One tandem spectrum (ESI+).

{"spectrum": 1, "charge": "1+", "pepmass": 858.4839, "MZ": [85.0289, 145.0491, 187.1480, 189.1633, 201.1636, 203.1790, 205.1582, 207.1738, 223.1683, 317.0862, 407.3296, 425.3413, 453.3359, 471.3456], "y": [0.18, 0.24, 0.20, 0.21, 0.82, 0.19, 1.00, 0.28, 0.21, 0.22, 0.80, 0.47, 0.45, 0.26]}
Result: C43H72NO16+; most likely C43H68O16 as [M+NH4]+. No structure assigned. Retention 5.8 min.
Peak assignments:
- 85.0289 C4H5O2+
- 145.0491 C6H9O4+
- 187.1480 C14H19+
- 189.1633 C14H21+
- 201.1636 C15H21+
- 203.1790 C15H23+
- 205.1582 C14H21O+
- 207.1738 C14H23O+
- 223.1683 C14H23O2+
- 317.0862 C13H17O9+
- 407.3296 C29H43O+
- 425.3413 C29H45O2+
- 453.3359 C30H45O3+
- 471.3456 C30H47O4+

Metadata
Organism or sample type: Thymus praecox
Mass spectrometer: Orbitrap Fusion
This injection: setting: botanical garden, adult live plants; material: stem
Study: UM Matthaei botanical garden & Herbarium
